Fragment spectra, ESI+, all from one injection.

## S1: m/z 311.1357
56.9653 [0.01]; 67.0546 [0.01] (C5H7+); 69.0702 [0.01] (C5H9+); 81.0700 [0.03] (C6H9+); 83.0856 [0.02] (C6H11+); 89.0595 [0.02]; 93.0699 [0.01] (C7H9+); 95.0854 [0.02] (C7H11+); 96.0057 [0.01] (C2H3NNaO2+); 105.0700 [0.02] (C8H9+); 107.0490 [0.01] (C7H7O+); 107.0855 [0.03] (C8H11+); 109.1011 [0.02] (C8H13+); 119.0853 [0.01] (C9H11+ (loss of C7H9N2NaO3)); 121.1010 [0.02] (C9H13+ (loss of C7H7N2NaO3)); 125.0960 [0.01] (C8H13O+ (loss of C8H7N2NaO2)); 131.0857 [0.01] (C10H11+ (loss of C6H9N2NaO3)); 145.1008 [0.01] (C11H13+ (loss of C5H7N2NaO3)); 147.0438 [0.03] (C9H7O2+ (loss of C7H13N2NaO)); 181.0723 [0.03] (C9H11NO3+•); 182.0578 [0.03] (C10H9NNaO+ (loss of C6H11NO2)); 210.0533 [0.03] (C11H9NNaO2+ (loss of C5H11NO)); 227.0790 [0.17] (C11H12N2NaO2+ (loss of C5H8O)); 275.2000 [0.02]; 288.9279 [0.02]; 292.2265 [0.10]; 293.2317 [0.03]; 311.1360 [1.00] (precursor)
Annotation: The ion is C16H20N2NaO3+. Retention 4.0 min.

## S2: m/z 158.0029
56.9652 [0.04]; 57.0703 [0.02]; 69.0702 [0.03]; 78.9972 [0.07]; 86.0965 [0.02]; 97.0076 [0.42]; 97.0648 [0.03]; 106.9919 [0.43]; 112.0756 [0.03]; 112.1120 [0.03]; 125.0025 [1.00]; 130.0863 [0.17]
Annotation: Unknown. Retention 4.1 min.

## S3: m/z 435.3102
81.0700 [0.18] (C6H9+); 83.0856 [0.16] (C6H11+); 89.0597 [0.40]; 93.0698 [0.18] (C7H9+); 95.0855 [0.42] (C7H11+); 107.0856 [0.18] (C8H11+); 109.1012 [0.23] (C8H13+); 113.0960 [0.23] (C7H13O+); 114.0675 [0.16]; 119.0856 [0.14] (C9H11+); 121.1011 [0.13] (C9H13+); 130.0652 [0.34]; 133.0859 [0.22]; 133.1011 [0.14]; 147.1169 [0.14] (C11H15+); 159.1166 [0.15] (C12H15+); 161.1325 [0.44] (C12H17+); 164.0706 [0.20]; 182.0811 [0.18]; 229.1590 [0.15] (C16H21O+); 255.1741 [0.14]; 273.1848 [0.27] (C18H25O2+ (loss of C8H18O3)); 363.2689 [0.20] (C26H35O+ (loss of H8O4)); 371.1186 [0.25]; 381.2789 [0.52] (C26H37O2+ (loss of 3 H2O)); 389.1294 [0.25]; 399.2897 [1.00] (C26H39O3+ (loss of 2 H2O)); 417.3004 [0.24] (C26H41O4+ (loss of H2O))
Annotation: The ion is C26H43O5+. Retention 4.1 min.

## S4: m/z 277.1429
56.9653 [0.24]; 69.0702 [0.21] (C5H9+); 81.0700 [0.37] (C6H9+ (loss of C10H12O4)); 87.0441 [0.29] (C4H7O2+ (loss of C12H14O2)); 93.0699 [0.27] (C7H9+ (loss of C9H12O4)); 95.0855 [0.34] (C7H11+ (loss of C9H10O4)); 107.0855 [0.29] (C8H11+ (loss of C8H10O4)); 121.1012 [0.25] (C9H13+ (loss of C7H8O4)); 133.0644 [0.20] (C9H9O+ (loss of C7H12O3)); 135.1170 [0.19] (C10H15+ (loss of C6H6O4)); 139.1118 [0.43] (C9H15O+ (loss of C7H6O3)); 165.0914 [0.35] (C10H13O2+ (loss of C6H8O2)); 215.1054 [0.25]; 217.1213 [0.27] (C14H17O2+ (loss of C2H4O2)); 225.0436 [0.35]; 226.0470 [0.21]; 228.1269 [0.23]; 231.1378 [1.00] (C15H19O2+ (loss of CH2O2)); 236.1236 [0.20]; 237.1332 [0.30]; 241.1213 [0.31] (C16H17O2+ (loss of 2 H2O)); 245.1297 [0.22]; 246.1391 [0.43]; 254.0768 [0.30]; 254.1343 [0.20]; 255.1440 [0.46]; 259.1328 [0.70] (C16H19O3+ (loss of H2O)); 277.1419 [0.65] (precursor)
Annotation: The ion is C16H21O4+. Retention 4.1 min.

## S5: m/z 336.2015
55.0547 [0.20] (C4H7+); 56.9652 [0.10]; 67.0546 [0.12] (C5H7+); 69.0702 [0.24] (C5H9+); 79.0545 [0.23] (C6H7+); 81.0700 [0.37] (C6H9+); 83.0493 [0.22] (C5H7O+); 83.0856 [0.16] (C6H11+); 85.0649 [0.14] (C5H9O+); 93.0699 [0.52] (C7H9+); 95.0855 [0.91] (C7H11+); 97.0649 [0.13] (C6H9O+); 107.0856 [0.17] (C8H11+); 109.1011 [0.17] (C8H13+); 119.0854 [0.11] (C9H11+); 120.0808 [0.19]; 121.1011 [0.50] (C9H13+); 123.1168 [0.11] (C9H15+); 136.0426 [0.41]; 139.1115 [0.46] (C9H15O+ (loss of C6H15NO6)); 177.1269 [0.18] (C12H17O+ (loss of C3H13NO6)); 195.1378 [1.00] (C12H19O2+ (loss of C3H11NO5)); 199.1327 [0.23] (C11H19O3+ (loss of C4H11NO4)); 271.0842 [0.12]; 274.2163 [0.18]; 277.1400 [0.60]; 279.1569 [0.14]; 292.2267 [0.23]
Annotation: Likely formula C15H26O7 ([M+NH4]+, ion C15H30NO7+). Retention 4.0 min.

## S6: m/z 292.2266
55.0547 [0.02] (C4H7+); 56.9653 [0.05]; 57.0703 [0.03] (C4H9+); 60.0448 [0.02]; 67.0545 [0.04] (C5H7+); 69.0702 [0.03] (C5H9+); 71.0494 [0.03] (C4H7O+); 81.0700 [0.07] (C6H9+); 83.0854 [0.03] (C6H11+); 93.0699 [0.03] (C7H9+ (loss of C11H21NO2)); 95.0855 [0.06] (C7H11+ (loss of C11H19NO2)); 105.0701 [0.03] (C8H9+ (loss of C10H21NO2)); 107.0489 [0.03] (C7H7O+ (loss of C11H23NO)); 107.0855 [0.05] (C8H11+ (loss of C10H19NO2)); 109.1013 [0.04] (C8H13+ (loss of C10H17NO2)); 120.0807 [0.03]; 121.1009 [0.03] (C9H13+ (loss of C9H17NO2)); 123.1167 [0.04] (C9H15+ (loss of C9H15NO2)); 135.1166 [0.03] (C10H15+ (loss of C8H15NO2)); 137.0459 [0.06]; 143.1068 [0.15] (C8H15O2+ (loss of C10H15N)); 213.1034 [0.03]; 222.1088 [0.04]; 231.1146 [0.06]; 260.1348 [0.02]; 274.2158 [0.18] (C18H28NO+ (loss of H2O)); 275.1992 [0.03] (C18H27O2+ (loss of NH3)); 292.2265 [1.00] (precursor)
Annotation: The ion is C18H30NO2+. Retention 4.1 min.

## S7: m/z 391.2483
55.0547 [0.05] (C4H7+); 57.0703 [0.11] (C4H9+); 71.0859 [0.16] (C5H11+); 81.0701 [0.05] (C6H9+); 83.0857 [0.07] (C6H11+); 86.0964 [0.05]; 93.0700 [0.09] (C7H9+); 95.0858 [0.08] (C7H11+); 107.0855 [0.08] (C8H11+); 126.0914 [0.08]; 135.0806 [0.15] (C9H11O+); 149.0234 [1.00] (C8H5O3+); 167.0340 [0.11] (C8H7O4+); 178.0860 [0.05]; 195.1382 [0.06] (C12H19O2+ (loss of C11H16O3)); 220.0963 [0.09]; 243.1376 [0.07] (C16H19O2+ (loss of C7H16O3)); 266.1025 [0.08]; 279.2102 [0.05] (C21H27+ (loss of C2H8O5)); 297.1848 [0.39] (C20H25O2+ (loss of C3H10O3)); 309.2217 [0.05] (C22H29O+ (loss of CH6O4)); 315.1955 [0.15] (C20H27O3+ (loss of C3H8O2)); 319.2038 [0.06]; 337.2155 [0.19] (C23H29O2+ (loss of 3 H2O)); 345.2435 [0.06] (C22H33O3+ (loss of CH2O2)); 355.2268 [0.23] (C23H31O3+ (loss of 2 H2O)); 373.2376 [0.75] (C23H33O4+ (loss of H2O)); 374.2411 [0.09]
Annotation: The ion is C23H35O5+. Retention 4.0 min.

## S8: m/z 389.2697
81.0701 [0.26] (C6H9+); 83.0858 [0.16] (C6H11+); 89.0597 [1.00]; 93.0698 [0.20] (C7H9+); 95.0854 [0.25] (C7H11+); 105.0699 [0.17] (C8H9+); 107.0856 [0.23] (C8H11+); 109.1010 [0.18] (C8H13+); 119.0856 [0.22] (C9H11+); 121.1011 [0.19] (C9H13+); 123.0804 [0.16]; 133.0860 [0.56]; 133.1009 [0.14]; 145.1012 [0.39] (C11H13+); 147.1168 [0.23] (C11H15+); 159.1171 [0.20] (C12H15+); 161.1325 [0.16] (C12H17+); 173.1328 [0.14] (C13H17+); 197.1326 [0.26] (C15H17+ (loss of C9H20O4)); 199.1480 [0.14] (C15H19+ (loss of C9H18O4)); 211.1490 [0.14] (C16H19+ (loss of C8H18O4)); 225.1646 [0.15] (C17H21+ (loss of C7H16O4)); 243.1379 [0.31] (C16H19O2+ (loss of C8H18O2)); 307.2415 [0.45] (C23H31+ (loss of CH6O4)); 325.2516 [0.26]; 335.2364 [0.34] (C24H31O+ (loss of 3 H2O)); 353.2476 [0.86] (C24H33O2+ (loss of 2 H2O)); 371.2614 [0.39]
Annotation: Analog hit: cholic acid | CC(CCC(=O)O)C1CCC2C3C(O)CC4CC(O)CCC4(C)C3CC(O)C12C | [M+H-H2O]+ | delta -2.0157 | -H2. That gives C24H37O4+. The formula is firmer than the structure. Retention 4.2 min.

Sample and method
Organism or sample type: Homo sapiens
Instrument: Q Exactive
Study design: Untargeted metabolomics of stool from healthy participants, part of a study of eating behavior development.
Method: C18 RP-UHPLC, Q Exactive, positive mode
Extract: ethanol-water (9:1)
Clinical group: healthy
Material: stool
Dataset: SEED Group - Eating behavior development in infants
